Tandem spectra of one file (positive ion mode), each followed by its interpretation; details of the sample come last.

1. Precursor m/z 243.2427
70.065[66] [C4H8N+]|72.080[365] [C4H10N+]|85.101[60] [C6H13+]|95.085[76] [C7H11+]|98.059[50]|100.076[236] [C5H10NO+]|120.081[156]|154.073[86]|155.142[72]|195.989[85]|213.945[364]|226.180[144]|226.217[779] [C14H28NO+ (NH3 lost)]|227.220[69]|228.968[244]|243.243[1000] [C14H31N2O+ (precursor)]
Ion C14H31N2O+, likely [M+H]+ of C14H30N2O; structure open. tR 7.5 min.

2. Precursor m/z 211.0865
70.064[16]|86.097[18]|98.060[17]|115.054[34]|140.050[18]|142.065[14]|166.064[21] [C12H8N+ (CH3NO lost)]|167.061[88] [C11H7N2+ (C2H4O lost)]|168.066[42]|169.076[485] [C11H9N2+ (C2H2O lost)]|170.079[47]|185.071[15] [C11H9N2O+ (C2H2 lost)]|192.068[26]|193.076[372] [C13H9N2+ (H2O lost)]|194.079[55]|209.060[13]|211.086[1000] [C13H11N2O+ (precursor)]
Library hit: 1-acetyl beta carboline; C13H10N2O; [M+H]+; CC(=O)c1nccc2c1[nH]c1ccccc12. tR 7.5 min.

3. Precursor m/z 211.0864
70.065[15]|98.060[17]|115.054[42]|140.049[29]|142.065[17]|154.074[13]|166.065[24] [C12H8N+ (CH3NO lost)]|167.061[115] [C11H7N2+ (C2H4O lost)]|168.067[45]|169.076[596] [C11H9N2+ (C2H2O lost)]|170.080[66]|183.055[14]|185.072[20] [C11H9N2O+ (C2H2 lost)]|192.069[39]|193.076[500] [C13H9N2+ (H2O lost)]|194.079[68]|209.059[12]|211.086[1000] [C13H11N2O+ (precursor)]
[M+H]+, C13H10N2O, CC(=O)c1nccc2c1[nH]c1ccccc12, 1-acetyl beta carboline [level 2]. tR 7.6 min.

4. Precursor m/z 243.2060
72.080[64] [C4H10N+]|82.065[191] [C5H8N+]|83.073[175]|84.044[149] [C4H6NO+]|85.076[113] [C4H9N2+]|98.060[69] [C5H8NO+]|99.092[1000] [C5H11N2+]|100.076[114] [C5H10NO+]|100.099[202]|112.076[156] [C6H10NO+]|117.102[59] [C5H13N2O+]|127.112[93] [C8H15O+]|155.130[80]|183.149[52] [C10H19N2O+ (C3H8O lost)]|207.186[74] [C13H23N2+ (2 H2O lost)]|225.196[84] [C13H25N2O+ (H2O lost)]|226.204[438]|227.208[51]
Tentative composition C13H27N2O2+. tR 8.7 min.

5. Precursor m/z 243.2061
72.080[66] [C4H10N+]|82.065[175] [C5H8N+]|83.072[164]|84.044[168] [C4H6NO+]|85.076[144] [C4H9N2+]|86.060[83] [C4H8NO+]|88.075[93] [C4H10NO+]|98.060[71] [C5H8NO+]|99.091[1000] [C5H11N2+]|100.076[131] [C5H10NO+]|100.098[224]|112.075[158] [C6H10NO+]|127.112[86] [C8H15O+]|155.130[80]|207.185[73] [C13H23N2+ (2 H2O lost)]|225.196[86] [C13H25N2O+ (H2O lost)]|226.204[431]|227.208[98]
Tentative composition C13H27N2O2+. tR 8.7 min.

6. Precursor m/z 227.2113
72.080[51] [C4H10N+]|82.065[128] [C5H8N+]|83.072[276]|84.080[904] [C5H10N+]|85.076[223] [C4H9N2+]|99.091[485] [C5H11N2+]|100.098[188]|101.107[477] [C5H13N2+]|127.087[50] [C6H11N2O+]|144.138[169] [C8H18NO+ (C5H9N lost)]|167.155[77]|177.136[42]|195.094[76]|207.187[53]|209.201[223] [C13H25N2+ (H2O lost)]|210.185[162] [C13H24NO+ (NH3 lost)]|225.196[147]|227.211[1000] [C13H27N2O+ (precursor)]
Ion C13H27N2O+, likely [M+H]+ of C13H26N2O; structure open. tR 8.7 min.
Ranked candidates for C13H26N2O [M+H]+: 0.37 N-piperidin-1-yloctanamide, CCCCCCCC(=O)NN1CCCCC1 | 0.63 none of these

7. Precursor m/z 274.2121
73.052[183]|84.080[128] [C5H10N+]|86.060[545] [C4H8NO+]|87.066[59]|88.075[256] [C4H10NO+]|100.075[253] [C5H10NO+]|101.108[64] [C5H13N2+]|114.091[158] [C6H12NO+]|128.107[102] [C7H14NO+]|156.137[81] [C9H18NO+]|157.146[1000]|158.150[123]|189.136[124]|201.160[60] [C10H21N2O2+ (C3H7NO lost)]|214.179[93] [C12H24NO2+ (CH4N2O lost)]|227.211[370]|244.214[698]|245.218[90]
[M+H]+, C13H27N3O3, CCCCCCCC(=O)NCC(C(C)C)[N+]([O-])=NO, Fragin [level 2]. tR 8.7 min.

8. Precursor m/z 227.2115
72.080[53] [C4H10N+]|82.065[110] [C5H8N+]|83.072[268]|84.080[778] [C5H10N+]|85.076[218] [C4H9N2+]|99.091[484] [C5H11N2+]|100.098[220]|101.107[435] [C5H13N2+]|127.086[89] [C6H11N2O+]|144.138[142] [C8H18NO+ (C5H9N lost)]|167.154[70] [C10H19N2+ (C3H8O lost)]|195.094[83]|207.185[60]|209.201[211] [C13H25N2+ (H2O lost)]|210.118[33]|210.185[123] [C13H24NO+ (NH3 lost)]|225.197[171]|227.211[1000] [C13H27N2O+ (precursor)]
Composition C13H27N2O+; not identified further. tR 8.8 min.

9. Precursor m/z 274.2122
73.052[187]|84.080[156] [C5H10N+]|86.060[557] [C4H8NO+]|87.066[71]|88.075[325] [C4H10NO+]|100.075[265] [C5H10NO+]|101.107[65] [C5H13N2+]|114.091[175] [C6H12NO+]|127.112[81] [C8H15O+]|128.107[104] [C7H14NO+]|157.146[1000]|158.150[94]|189.136[110]|201.159[80]|214.180[77] [C12H24NO2+ (CH4N2O lost)]|227.212[368]|244.214[613]|245.218[102]
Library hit: Fragin; C13H27N3O3; [M+H]+; CCCCCCCC(=O)NCC(C(C)C)[N+]([O-])=NO. tR 8.8 min.

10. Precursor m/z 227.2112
72.080[48] [C4H10N+]|82.065[139] [C5H8N+]|83.073[275]|84.080[805] [C5H10N+]|85.076[181] [C4H9N2+]|99.091[418] [C5H11N2+]|100.098[210]|101.107[419] [C5H13N2+]|102.110[26]|127.087[58] [C6H11N2O+]|144.138[163] [C8H18NO+ (C5H9N lost)]|167.154[69] [C10H19N2+ (C3H8O lost)]|195.095[69]|207.185[49]|209.201[203] [C13H25N2+ (H2O lost)]|210.186[125] [C13H24NO+ (NH3 lost)]|225.197[140]|227.211[1000] [C13H27N2O+ (precursor)]
Composition C13H27N2O+; not identified further. tR 8.8 min.

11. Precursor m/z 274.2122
73.052[173]|84.080[103] [C5H10N+]|86.060[505] [C4H8NO+]|87.066[68]|88.075[252] [C4H10NO+]|100.076[234] [C5H10NO+]|114.091[152] [C6H12NO+]|127.112[57] [C8H15O+]|128.107[102] [C7H14NO+]|156.138[94] [C9H18NO+]|157.146[1000]|158.150[96]|189.136[125]|201.160[91] [C10H21N2O2+ (C3H7NO lost)]|214.180[81] [C12H24NO2+ (CH4N2O lost)]|227.212[359]|244.214[694]|245.218[108]
[M+H]+, C13H27N3O3, CCCCCCCC(=O)NCC(C(C)C)[N+]([O-])=NO, Fragin [level 2]. tR 8.8 min.

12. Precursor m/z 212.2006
84.081[51] [C5H10N+]|86.096[501] [C5H12N+]|88.076[49] [C4H10NO+]|109.101[52] [C8H13+]|127.112[372] [C8H15O+ (C5H11N lost)]|144.138[266] [C8H18NO+ (C5H8 lost)]|156.138[118] [C9H18NO+ (C4H8 lost)]|210.185[79]|212.201[1000] [C13H26NO+ (precursor)]
Ion C13H26NO+, likely [M+H]+ of C13H25NO; structure open. tR 8.8 min.
Ranked candidates for C13H25NO [M+H]+: 0.12 C=CCCCNC(=O)CCCCCCC (in silico) | 0.04 1-(2-methylpyrrolidin-1-yl)octan-1-one, CCCCCCCC(=O)N1CCCC1C | 0.84 none of these

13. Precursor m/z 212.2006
84.080[69] [C5H10N+]|86.096[606] [C5H12N+]|88.075[68] [C4H10NO+]|98.060[36] [C5H8NO+]|109.101[51] [C8H13+]|125.096[84] [C8H13O+ (C5H13N lost)]|127.111[363] [C8H15O+ (C5H11N lost)]|128.115[41]|144.138[239] [C8H18NO+ (C5H8 lost)]|156.138[128] [C9H18NO+ (C4H8 lost)]|210.186[104]|212.201[1000] [C13H26NO+ (precursor)]
Ion C13H26NO+, likely [M+H]+ of C13H25NO; structure open. tR 8.8 min.
Ranked candidates for C13H25NO [M+H]+: 0.12 C=CCCCNC(=O)CCCCCCC (in silico) | 0.04 1-(2-methylpyrrolidin-1-yl)octan-1-one, CCCCCCCC(=O)N1CCCC1C | 0.84 none of these

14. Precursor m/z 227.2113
67.054[26]|72.081[44] [C4H10N+]|82.065[42] [C5H8N+]|83.073[47]|84.081[1000] [C5H10N+]|85.079[102]|99.091[109] [C5H11N2+]|100.099[60]|101.107[481] [C5H13N2+]|102.110[28]|144.138[132] [C8H18NO+ (C5H9N lost)]|167.154[88] [C10H19N2+ (C3H8O lost)]|209.202[145] [C13H25N2+ (H2O lost)]|210.185[125] [C13H24NO+ (NH3 lost)]|211.188[22]|225.196[51]|227.212[947] [C13H27N2O+ (precursor)]
Composition C13H27N2O+; not identified further. tR 8.9 min.

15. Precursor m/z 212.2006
84.080[32] [C5H10N+]|86.096[387] [C5H12N+]|88.076[44] [C4H10NO+]|98.060[29] [C5H8NO+]|109.101[45] [C8H13+]|125.096[32] [C8H13O+ (C5H13N lost)]|127.112[370] [C8H15O+ (C5H11N lost)]|144.138[206] [C8H18NO+ (C5H8 lost)]|156.138[144] [C9H18NO+ (C4H8 lost)]|210.186[57]|212.201[1000] [C13H26NO+ (precursor)]
Ion C13H26NO+, likely [M+H]+ of C13H25NO; structure open. tR 8.9 min.
Ranked candidates for C13H25NO [M+H]+: 0.12 C=CCCCNC(=O)CCCCCCC (in silico) | 0.04 1-(2-methylpyrrolidin-1-yl)octan-1-one, CCCCCCCC(=O)N1CCCC1C | 0.84 none of these

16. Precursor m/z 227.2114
72.080[26]|82.065[28]|83.073[46]|84.081[891] [C5H10N+]|85.081[85]|99.092[77] [C5H11N2+]|100.099[30]|101.107[448] [C5H13N2+]|102.091[19]|102.111[22]|144.138[120] [C8H18NO+ (C5H9N lost)]|167.154[93] [C10H19N2+ (C3H8O lost)]|209.202[149] [C13H25N2+ (H2O lost)]|210.185[107] [C13H24NO+ (NH3 lost)]|211.187[27]|225.196[34]|227.212[1000] [C13H27N2O+ (precursor)]
Composition C13H27N2O+; not identified further. tR 8.9 min.

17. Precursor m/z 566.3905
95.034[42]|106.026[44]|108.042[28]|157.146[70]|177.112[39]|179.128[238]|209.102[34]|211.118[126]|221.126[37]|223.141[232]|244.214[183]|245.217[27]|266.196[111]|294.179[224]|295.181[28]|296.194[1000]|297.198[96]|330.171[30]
No confident match or formula. tR 8.9 min.

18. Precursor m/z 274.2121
73.052[166]|84.080[106] [C5H10N+]|86.060[491] [C4H8NO+]|88.075[272] [C4H10NO+]|100.075[255] [C5H10NO+]|114.091[154] [C6H12NO+]|127.111[71] [C8H15O+]|128.107[112] [C7H14NO+]|156.138[88] [C9H18NO+]|157.146[1000]|158.149[103]|189.136[123]|201.159[85] [C10H21N2O2+ (C3H7NO lost)]|214.179[90] [C12H24NO2+ (CH4N2O lost)]|227.211[398]|228.214[68]|244.214[704]|245.217[116]
Fragin, C13H27N3O3, [M+H]+, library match (level 2). SMILES CCCCCCCC(=O)NCC(C(C)C)[N+]([O-])=NO. tR 9.0 min.

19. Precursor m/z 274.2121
73.052[190]|84.080[115] [C5H10N+]|86.060[495] [C4H8NO+]|88.075[272] [C4H10NO+]|100.075[281] [C5H10NO+]|114.091[137] [C6H12NO+]|127.111[63] [C8H15O+]|128.107[97] [C7H14NO+]|156.138[70] [C9H18NO+]|157.145[1000]|158.149[110]|189.135[108]|201.160[94] [C10H21N2O2+ (C3H7NO lost)]|214.179[78] [C12H24NO2+ (CH4N2O lost)]|227.211[398]|228.214[61]|244.214[737]|245.217[106]
Fragin, C13H27N3O3, [M+H]+, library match (level 2). SMILES CCCCCCCC(=O)NCC(C(C)C)[N+]([O-])=NO Regioisomers cannot be ruled out by MS2. tR 9.0 min.

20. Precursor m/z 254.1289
143.060[102] [C9H7N2+]|209.107[87] [C14H13N2+ (CH3NO lost)]|221.094[104] [C14H11N3+•]|236.117[85]|239.105[50] [C14H13N3O+•]|254.128[1000] [C15H16N3O+ (precursor)]
Ion C15H16N3O+, likely [M+H]+ of C15H15N3O; structure open. tR 9.0 min.

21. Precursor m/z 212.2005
69.069[17] [C5H9+]|84.080[58] [C5H10N+]|86.096[415] [C5H12N+]|87.100[22]|88.075[23] [C4H10NO+]|102.091[14]|109.101[39] [C8H13+]|127.112[360] [C8H15O+ (C5H11N lost)]|128.116[30]|144.138[202] [C8H18NO+ (C5H8 lost)]|145.142[17]|156.139[118] [C9H18NO+ (C4H8 lost)]|210.187[42]|212.201[1000] [C13H26NO+ (precursor)]
Ion C13H26NO+, likely [M+H]+ of C13H25NO; structure open. tR 9.1 min.
Ranked candidates for C13H25NO [M+H]+: 0.12 C=CCCCNC(=O)CCCCCCC (in silico) | 0.04 1-(2-methylpyrrolidin-1-yl)octan-1-one, CCCCCCCC(=O)N1CCCC1C | 0.84 none of these

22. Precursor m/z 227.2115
67.054[18] [C5H7+]|84.081[835] [C5H10N+]|85.084[46]|101.107[440] [C5H13N2+]|102.110[25]|144.139[127] [C8H18NO+ (C5H9N lost)]|167.155[85]|209.202[138]|210.186[135] [C13H24NO+ (NH3 lost)]|211.189[18]|227.212[1000] [C13H27N2O+ (precursor)]
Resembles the [M+H]+ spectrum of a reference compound (CCCCCCCC(=O)NCCCCCN, m/z 229.2274); the precursor differs by -H2. 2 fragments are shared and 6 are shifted. Ion C13H27N2O+, neutral C13H26N2O. Most simply two fewer hydrogens (one more ring or double bond), position undetermined. The link is tentative. Possibly an in-source product of scan 19. tR 9.1 min.

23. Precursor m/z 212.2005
67.054[14]|69.070[24] [C5H9+]|84.081[68] [C5H10N+]|86.096[438] [C5H12N+]|87.100[24]|88.076[33] [C4H10NO+]|109.101[44] [C8H13+]|127.112[427] [C8H15O+ (C5H11N lost)]|128.116[34]|144.138[238] [C8H18NO+ (C5H8 lost)]|145.141[21]|156.139[145] [C9H18NO+ (C4H8 lost)]|210.186[33]|212.201[1000] [C13H26NO+ (precursor)]
Ion C13H26NO+, likely [M+H]+ of C13H25NO; structure open. tR 9.1 min.
Ranked candidates for C13H25NO [M+H]+: 0.12 C=CCCCNC(=O)CCCCCCC (in silico) | 0.04 1-(2-methylpyrrolidin-1-yl)octan-1-one, CCCCCCCC(=O)N1CCCC1C | 0.84 none of these

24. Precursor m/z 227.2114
67.054[20] [C5H7+]|72.081[18]|84.081[828] [C5H10N+]|85.083[39]|101.107[450] [C5H13N2+]|102.110[30]|127.112[20] [C8H15O+]|144.138[114] [C8H18NO+ (C5H9N lost)]|167.155[83]|209.202[131]|210.186[118] [C13H24NO+ (NH3 lost)]|211.189[18]|227.212[1000] [C13H27N2O+ (precursor)]
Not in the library, but it fragments like a known compound (CCCCCCCC(=O)NCCCCCN) offset by -2.0157 = -H2. (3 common, 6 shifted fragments) Likely C13H26N2O, observed as [M+H]+. Likely change: two fewer hydrogens (one more ring or double bond). The link is tentative. tR 9.1 min.

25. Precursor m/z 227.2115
84.081[795] [C5H10N+]|85.083[44]|101.107[461] [C5H13N2+]|102.091[20]|102.111[25]|127.112[17] [C8H15O+]|144.139[115] [C8H18NO+ (C5H9N lost)]|167.154[80]|209.202[127]|210.186[135] [C13H24NO+ (NH3 lost)]|211.189[17]|227.212[1000] [C13H27N2O+ (precursor)]
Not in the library, but it fragments like a known compound (CCCCCCCC(=O)NCCCCCN) offset by -2.0157 = -H2. 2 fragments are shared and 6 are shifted. So [M+H]+ of C13H26N2O. Likely change: two fewer hydrogens (one more ring or double bond). The formula is firmer than the structure. tR 9.1 min.

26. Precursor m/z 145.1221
88.075[530]|89.060[1000]|102.092[174]|103.075[520] [C5H11O2+ (C3H6 lost)]|145.123[474] [C8H17O2+ (precursor)]
Ion C8H17O2+, likely [M+H]+ of C8H16O2; structure open. tR 9.2 min.
Ranked candidates for C8H16O2 [M+H]+: 0.45 octanoate, CCCCCCCC(=O)O | 0.19 Methyl heptanoate, CCCCCCC(=O)OC | 0.05 6-Methylheptanoic acid, CC(C)CCCCC(=O)O | 0.04 3R-Methylheptanoic acid, CCCCC(C)CC(=O)O | 0.04 5-Methylheptanoic acid, CCC(C)CCCC(=O)O | 0.23 none of these

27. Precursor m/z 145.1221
83.086[121] [C6H11+ (C2H6O2 lost)]|88.075[426]|89.059[1000]|102.091[215]|103.076[433] [C5H11O2+ (C3H6 lost)]|145.122[579] [C8H17O2+ (precursor)]
Ion C8H17O2+, likely [M+H]+ of C8H16O2; structure open. tR 9.2 min.
Ranked candidates for C8H16O2 [M+H]+: 0.44 octanoate, CCCCCCCC(=O)O | 0.16 Methyl heptanoate, CCCCCCC(=O)OC | 0.05 6-Methylheptanoic acid, CC(C)CCCCC(=O)O | 0.05 2-Methylheptanoic acid, CCCCCC(C)C(=O)O | 0.04 5-Methylheptanoic acid, CCC(C)CCCC(=O)O | 0.26 none of these

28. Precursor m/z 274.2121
73.052[171]|84.081[98] [C5H10N+]|86.060[465] [C4H8NO+]|88.076[242] [C4H10NO+]|100.076[245] [C5H10NO+]|114.091[156] [C6H12NO+]|127.112[63] [C8H15O+]|128.107[104] [C7H14NO+]|156.138[66] [C9H18NO+]|157.146[1000]|158.150[101]|189.136[112]|201.160[81] [C10H21N2O2+ (C3H7NO lost)]|214.181[94] [C12H24NO2+ (CH4N2O lost)]|227.212[391]|228.216[58]|244.215[697]|245.219[107]
Neutral formula C13H27N3O3 ([M+H]+); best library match Fragin, SMILES C(C)CCCCCC(=O)NCC(C(C)C)[N+]([O-])=NO. tR 9.2 min.

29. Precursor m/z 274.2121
73.052[159]|84.081[100] [C5H10N+]|86.060[471] [C4H8NO+]|88.076[240] [C4H10NO+]|100.076[245] [C5H10NO+]|101.107[52] [C5H13N2+]|114.091[144] [C6H12NO+]|128.107[110] [C7H14NO+]|156.138[60] [C9H18NO+]|157.146[1000]|158.150[92]|189.136[122]|201.160[84] [C10H21N2O2+ (C3H7NO lost)]|214.181[90] [C12H24NO2+ (CH4N2O lost)]|227.212[378]|228.216[60]|244.215[705]|245.218[109]
Level 2: Fragin | C13H27N3O3 | [M+H]+ | C(CCCCC)CC(=O)NCC(C(C)C)[N+]([O-])=NO. tR 9.2 min.

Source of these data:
Source: Burkholderia
Mass spectrometer: impact
Preparation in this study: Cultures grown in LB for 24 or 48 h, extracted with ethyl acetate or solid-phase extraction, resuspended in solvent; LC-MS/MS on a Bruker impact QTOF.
Run details: strain: Burkholderia cenocepacia K56-2; extract: ethyl acetate; medium: LB
Dataset: Burkholderia trimethoprim LB
Keywords: Burkholderia, Trimethoprim
